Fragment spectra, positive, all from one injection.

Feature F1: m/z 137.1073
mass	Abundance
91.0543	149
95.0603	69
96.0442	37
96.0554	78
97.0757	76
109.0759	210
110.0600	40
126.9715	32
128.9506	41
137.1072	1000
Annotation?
Ion C8H13N2+, likely [M+H]+ of C8H12N2; structure open. Retention 8.3 min.
Candidates, with the chance of each: Milameline, CON=CC1=CCCN(C)C1 as [M+H-H2O]+: 0.12 | 6,7,8,9-tetrahydro-4H-pyrido[1,2-a]pyrimidine, C1=CN=C2CCCCN2C1 as [M+H]+: 0.06 | 2-methyl-3a,4,5,6-tetrahydro-1H-benzimidazole, CC1=NC2CCCC=C2N1 as [M+H]+: 0.05 | 1-azabicyclo[2.2.2]octane-4-carbonitrile, N#CC12CCN(CC1)CC2 as [M+H]+: 0.03 | not listed: 0.74
Peak formulas, by exact mass: 137.1072 C8H13N2+ (precursor) | 109.0759 C6H9N2+ (loss of C2H4) | 97.0757 C5H9N2+ (loss of C3H4) | 95.0603 C5H7N2+ (loss of C3H6) | 91.0543 C7H7+ (loss of CH6N2)

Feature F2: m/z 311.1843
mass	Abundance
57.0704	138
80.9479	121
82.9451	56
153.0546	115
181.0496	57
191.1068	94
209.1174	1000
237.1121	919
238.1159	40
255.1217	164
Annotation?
Ion C17H27O5+, likely [M+H]+ of C17H26O5; structure open. Retention 5.1 min.
Peak formulas, by exact mass: 255.1217 C13H19O5+ (loss of C4H8) | 237.1121 C13H17O4+ (loss of C4H10O) | 209.1174 C12H17O3+ | 191.1068 C12H15O2+ | 181.0496 C9H9O4+ | 153.0546 C8H9O3+ | 57.0704 C4H9+

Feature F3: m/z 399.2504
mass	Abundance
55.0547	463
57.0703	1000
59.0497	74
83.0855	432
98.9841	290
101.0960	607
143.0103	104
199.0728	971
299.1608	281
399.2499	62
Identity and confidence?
The ion is C18H40O7P+. Likely class: Organic phosphoric acids and derivatives. Retention 6.4 min.
Peak formulas, by exact mass: 399.2499 C18H40O7P+ (precursor) | 299.1608 C12H28O6P+ | 199.0728 C6H16O5P+ | 143.0103 C2H8O5P+ | 101.0960 C6H13O+ | 98.9841 H4O4P+ | 83.0855 C6H11+ | 59.0497 C3H7O+ | 57.0703 C4H9+ | 55.0547 C4H7+

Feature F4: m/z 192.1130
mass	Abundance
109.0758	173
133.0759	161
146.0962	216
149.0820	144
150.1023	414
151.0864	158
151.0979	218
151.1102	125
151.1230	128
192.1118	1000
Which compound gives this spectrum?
The ion is C10H14N3O+. Retention 11.7 min.
Peak formulas, by exact mass: 192.1118 C10H14N3O+ (precursor) | 151.1102 C8H13N3+• | 151.0864 C8H11N2O+ (loss of C2H3N) | 150.1023 C8H12N3+ (loss of C2H2O) | 133.0759 C8H9N2+ (loss of C2H5NO) | 109.0758 C6H9N2+ (loss of C4H5NO)

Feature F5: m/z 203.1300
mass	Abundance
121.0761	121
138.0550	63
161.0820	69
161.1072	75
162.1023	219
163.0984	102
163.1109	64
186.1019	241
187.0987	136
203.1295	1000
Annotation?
The ion is C11H15N4+. Retention 11.7 min.
Peak formulas, by exact mass: 203.1295 C11H15N4+ (precursor) | 187.0987 C10H11N4+ (loss of CH4) | 186.1019 C11H12N3+ (loss of NH3) | 163.1109 C9H13N3+• | 163.0984 C8H11N4+ (loss of C3H4) | 162.1023 C9H12N3+ (loss of C2H3N) | 161.1072 C10H13N2+ (loss of CH2N2) | 161.0820 C8H9N4+ (loss of C3H6) | 121.0761 C7H9N2+ (loss of C4H6N2)

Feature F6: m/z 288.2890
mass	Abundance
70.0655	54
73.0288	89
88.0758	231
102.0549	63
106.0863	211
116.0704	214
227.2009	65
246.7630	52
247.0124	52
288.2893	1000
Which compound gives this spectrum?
The ion is C17H38NO2+. Retention 5.2 min.
Peak formulas, by exact mass: 288.2893 C17H38NO2+ (precursor) | 73.0288 C3H5O2+

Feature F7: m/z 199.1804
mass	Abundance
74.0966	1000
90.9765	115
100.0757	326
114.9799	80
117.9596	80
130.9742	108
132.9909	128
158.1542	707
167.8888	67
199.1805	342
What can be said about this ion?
The ion is C11H23N2O+. Likely class: Organic carbonic acids and derivatives. Retention 9.2 min.
Peak formulas, by exact mass: 199.1805 C11H23N2O+ (precursor) | 158.1542 C9H20NO+ (loss of C2H3N) | 100.0757 C5H10NO+ (loss of C6H13N) | 74.0966 C4H12N+

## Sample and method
Acquired on: Q Exactive
Study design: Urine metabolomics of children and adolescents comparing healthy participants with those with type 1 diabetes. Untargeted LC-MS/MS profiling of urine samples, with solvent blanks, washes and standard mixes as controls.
Method: C18 RP-UHPLC positive mode, Q Exactive
Run type: blank
Data set: SEED Grants - - Urine
Repository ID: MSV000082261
